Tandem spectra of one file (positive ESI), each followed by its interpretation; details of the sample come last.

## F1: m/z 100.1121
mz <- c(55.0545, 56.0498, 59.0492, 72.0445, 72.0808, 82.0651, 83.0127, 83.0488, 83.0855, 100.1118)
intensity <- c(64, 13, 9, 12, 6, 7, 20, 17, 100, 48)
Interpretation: C6H14N+; most likely C6H13N as [M+H]+. No structure assigned. Class: Organonitrogen compounds. Estimated probability 0.98. RT = 3.3 min.
Structure candidates for C6H13N [M+H]+, most likely first: Cyclohexylamine, NC1CCCCC1 0.40 | other 0.60

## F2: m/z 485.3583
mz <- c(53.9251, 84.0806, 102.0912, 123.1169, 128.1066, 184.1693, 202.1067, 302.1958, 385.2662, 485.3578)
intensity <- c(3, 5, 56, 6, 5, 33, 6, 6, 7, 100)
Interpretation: C26H49N2O6+; most likely C26H48N2O6 as [M+H]+. No structure assigned. Class: Piperidines. Estimated probability 0.97. RT = 4.3 min.
Structure candidates for C26H48N2O6 [M+H]+, most likely first: CC1(C)CC(OC(=O)CCC(=O)OC2CC(C)(C)N(CCO)C(C)(C)C2)CC(C)(C)N1CCO 0.49 | CCON1C(C)(C)CC(OC(=O)CCC(=O)OC2CC(C)(C)N(OCC)C(C)(C)C2)CC1(C)C 0.05 | other 0.46

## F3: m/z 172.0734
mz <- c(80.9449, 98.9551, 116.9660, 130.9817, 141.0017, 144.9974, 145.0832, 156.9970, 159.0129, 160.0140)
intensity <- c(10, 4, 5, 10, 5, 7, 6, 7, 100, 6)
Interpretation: Unassigned. RT = 4.4 min

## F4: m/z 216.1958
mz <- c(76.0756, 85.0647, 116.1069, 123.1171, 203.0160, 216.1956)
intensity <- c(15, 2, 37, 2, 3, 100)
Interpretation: C12H26NO2+; most likely C12H25NO2 as [M+H]+. No structure assigned. Estimated probability 0.98. RT = 3.4 min.
Structure candidates for C12H25NO2 [M+H]+, most likely first: 1-(2-hydroxypropyl)-2,2,6,6-tetramethylpiperidin-4-ol, CC(O)CN1C(C)(C)CC(O)CC1(C)C 0.30 | 1-(3-hydroxypropyl)-2,2,6,6-tetramethylpiperidin-4-ol, CC1(C)CC(O)CC(C)(C)N1CCCO (in silico) 0.08 | 1-(2-methoxyethyl)-2,2,6,6-tetramethylpiperidin-4-ol, COCCN1C(C)(C)CC(O)CC1(C)C 0.04 | other 0.58

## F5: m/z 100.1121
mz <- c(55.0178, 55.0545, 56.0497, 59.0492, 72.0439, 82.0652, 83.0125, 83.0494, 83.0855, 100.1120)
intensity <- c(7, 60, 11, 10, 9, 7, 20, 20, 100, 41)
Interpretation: C6H14N+; most likely C6H13N as [M+H]+. No structure assigned. Class: Organonitrogen compounds. Estimated probability 0.98. RT = 3.2 min.
Structure candidates for C6H13N [M+H]+, most likely first: Cyclohexylamine, NC1CCCCC1 0.40 | other 0.60

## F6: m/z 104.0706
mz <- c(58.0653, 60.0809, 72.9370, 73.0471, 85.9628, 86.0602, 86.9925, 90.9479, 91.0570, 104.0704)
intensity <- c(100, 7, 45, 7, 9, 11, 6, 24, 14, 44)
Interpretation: C4H10NO2+; most likely C4H9NO2 as [M+H]+. No structure assigned. Estimated probability 0.96. RT = 4.2 min.
Structure candidates for C4H9NO2 [M+H]+, most likely first: 2-aminobutyric acid, CCC(N)C(=O)O 0.50 | Dimethylglycine, CN(C)CC(=O)O 0.05 | other 0.45

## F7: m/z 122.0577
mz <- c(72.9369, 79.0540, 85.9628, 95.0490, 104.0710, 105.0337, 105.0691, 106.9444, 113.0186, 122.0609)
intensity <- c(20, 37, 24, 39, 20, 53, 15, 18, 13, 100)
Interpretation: The ion is C7H8NO+. Estimated probability 0.91. RT = 3.7 min

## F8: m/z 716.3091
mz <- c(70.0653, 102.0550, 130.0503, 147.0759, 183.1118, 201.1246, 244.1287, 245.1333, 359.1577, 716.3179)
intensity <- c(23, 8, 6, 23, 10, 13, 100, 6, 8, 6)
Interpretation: C29H46N7O14+; most likely C29H45N7O14 as [M+H]+. No structure assigned. Class: Polypeptides. Estimated probability 0.97. RT = 4.3 min

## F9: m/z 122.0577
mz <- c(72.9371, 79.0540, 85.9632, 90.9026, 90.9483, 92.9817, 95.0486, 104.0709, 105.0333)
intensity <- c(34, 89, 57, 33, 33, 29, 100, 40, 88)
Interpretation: The ion is C7H8NO+. Estimated probability 0.91. RT = 3.5 min

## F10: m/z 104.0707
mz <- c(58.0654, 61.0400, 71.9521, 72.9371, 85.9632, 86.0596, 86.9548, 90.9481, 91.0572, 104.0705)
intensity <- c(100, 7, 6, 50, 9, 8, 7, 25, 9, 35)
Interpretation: C4H10NO2+; most likely C4H9NO2 as [M+H]+. No structure assigned. Estimated probability 0.96. RT = 3.9 min.
Structure candidates for C4H9NO2 [M+H]+, most likely first: 2-aminobutyric acid, CCC(N)C(=O)O 0.50 | Dimethylglycine, CN(C)CC(=O)O 0.05 | other 0.45

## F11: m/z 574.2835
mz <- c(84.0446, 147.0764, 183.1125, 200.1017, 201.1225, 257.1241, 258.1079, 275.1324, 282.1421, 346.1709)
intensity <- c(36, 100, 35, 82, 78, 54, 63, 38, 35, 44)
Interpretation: C23H40N7O10+; most likely C23H39N7O10 as [M+H]+. No structure assigned. Class: Carboxylic acids and derivatives. Estimated probability 1.00. RT = 3.0 min.
Structure candidates for C23H39N7O10 [M+H]+, most likely first: CC(NC(=O)C(NC(=O)C(N)CCC(=O)O)C(C)C)C(=O)NC(CCC(N)=O)C(=O)NC(CCC(N)=O)C(=O)O (in silico) 0.18 | other 0.82

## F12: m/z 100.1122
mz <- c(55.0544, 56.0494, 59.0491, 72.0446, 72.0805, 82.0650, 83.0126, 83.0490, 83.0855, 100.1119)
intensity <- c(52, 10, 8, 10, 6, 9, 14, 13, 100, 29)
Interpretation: C6H14N+; most likely C6H13N as [M+H]+. No structure assigned. Class: Organonitrogen compounds. Estimated probability 0.98. RT = 3.4 min.
Structure candidates for C6H13N [M+H]+, most likely first: Cyclohexylamine, NC1CCCCC1 0.40 | other 0.60

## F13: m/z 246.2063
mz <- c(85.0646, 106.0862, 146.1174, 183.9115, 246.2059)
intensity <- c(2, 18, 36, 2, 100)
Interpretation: C13H28NO3+; most likely C13H27NO3 as [M+H]+. No structure assigned. Estimated probability 0.98. RT = 3.3 min.
Structure candidates for C13H27NO3 [M+H]+, most likely first: CC(C)(O)CON1C(C)(C)CC(O)CC1(C)C 0.18 | CC1(C)CC(O)CC(C)(C)N1CCOCCO (in silico) 0.11 | CC1(C)CC(O)CC(C)(C)N1C(C)(O)CCO 0.05 | other 0.66

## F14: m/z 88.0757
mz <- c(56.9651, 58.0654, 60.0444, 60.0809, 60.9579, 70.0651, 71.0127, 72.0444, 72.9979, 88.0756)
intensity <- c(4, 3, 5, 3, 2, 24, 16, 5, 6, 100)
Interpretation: C4H10NO+; most likely C4H9NO as [M+H]+. No structure assigned. Estimated probability 0.99. RT = 3.5 min.
Structure candidates for C4H9NO [M+H]+, most likely first: Dimethylacetamide, CC(=O)N(C)C 0.31 | Isobutyramide, CC(C)C(N)=O 0.06 | other 0.63

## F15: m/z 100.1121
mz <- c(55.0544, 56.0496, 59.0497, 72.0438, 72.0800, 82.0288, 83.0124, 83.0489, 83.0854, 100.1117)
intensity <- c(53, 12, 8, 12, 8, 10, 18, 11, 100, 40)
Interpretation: C6H14N+; most likely C6H13N as [M+H]+. No structure assigned. Class: Organonitrogen compounds. Estimated probability 0.98. RT = 3.1 min.
Structure candidates for C6H13N [M+H]+, most likely first: Cyclohexylamine, NC1CCCCC1 0.40 | other 0.60

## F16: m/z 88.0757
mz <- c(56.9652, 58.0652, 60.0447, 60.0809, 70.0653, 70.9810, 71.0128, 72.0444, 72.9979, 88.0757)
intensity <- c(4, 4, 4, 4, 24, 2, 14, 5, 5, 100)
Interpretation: C4H10NO+; most likely C4H9NO as [M+H]+. No structure assigned. Estimated probability 0.99. RT = 4.2 min.
Structure candidates for C4H9NO [M+H]+, most likely first: Dimethylacetamide, CC(=O)N(C)C 0.31 | Isobutyramide, CC(C)C(N)=O 0.06 | other 0.63

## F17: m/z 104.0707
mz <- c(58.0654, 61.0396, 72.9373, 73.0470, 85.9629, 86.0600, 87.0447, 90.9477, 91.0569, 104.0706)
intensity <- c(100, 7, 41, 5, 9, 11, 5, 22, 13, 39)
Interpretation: C4H10NO2+; most likely C4H9NO2 as [M+H]+. No structure assigned. Estimated probability 0.95. RT = 4.1 min.
Structure candidates for C4H9NO2 [M+H]+, most likely first: 2-aminobutyric acid, CCC(N)C(=O)O 0.49 | Dimethylglycine, CN(C)CC(=O)O 0.05 | other 0.46

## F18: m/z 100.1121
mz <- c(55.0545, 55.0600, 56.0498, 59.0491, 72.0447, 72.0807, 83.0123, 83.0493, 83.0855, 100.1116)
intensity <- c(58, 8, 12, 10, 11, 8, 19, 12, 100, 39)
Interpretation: C6H14N+; most likely C6H13N as [M+H]+. No structure assigned. Class: Organonitrogen compounds. Estimated probability 0.98. RT = 3.3 min.
Structure candidates for C6H13N [M+H]+, most likely first: Cyclohexylamine, NC1CCCCC1 0.40 | other 0.60

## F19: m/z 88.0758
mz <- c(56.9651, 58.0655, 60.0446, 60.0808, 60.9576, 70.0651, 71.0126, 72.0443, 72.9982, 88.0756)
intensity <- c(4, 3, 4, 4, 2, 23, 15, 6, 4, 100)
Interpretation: C4H10NO+; most likely C4H9NO as [M+H]+. No structure assigned. Estimated probability 0.99. RT = 4.0 min.
Structure candidates for C4H9NO [M+H]+, most likely first: Dimethylacetamide, CC(=O)N(C)C 0.31 | Isobutyramide, CC(C)C(N)=O 0.06 | other 0.63

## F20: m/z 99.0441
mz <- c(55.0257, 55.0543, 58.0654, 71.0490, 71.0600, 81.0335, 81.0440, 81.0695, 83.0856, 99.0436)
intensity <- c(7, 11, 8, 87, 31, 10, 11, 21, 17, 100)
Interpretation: C5H7O2+; most likely C5H6O2 as [M+H]+. No structure assigned. Estimated probability 0.95. RT = 3.2 min

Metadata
Organism: Mus musculus
MS platform: Q Exactive HF
Study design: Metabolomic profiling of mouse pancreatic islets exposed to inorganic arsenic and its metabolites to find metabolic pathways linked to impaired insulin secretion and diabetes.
Material: pancreatic islets
Project: Metabolomics Workbench ST001314 - GNPS Metabolomic Profiles of Pancreatic b-Cells and Islets Exposed to Arsenic, Islets (part-II)
Tags: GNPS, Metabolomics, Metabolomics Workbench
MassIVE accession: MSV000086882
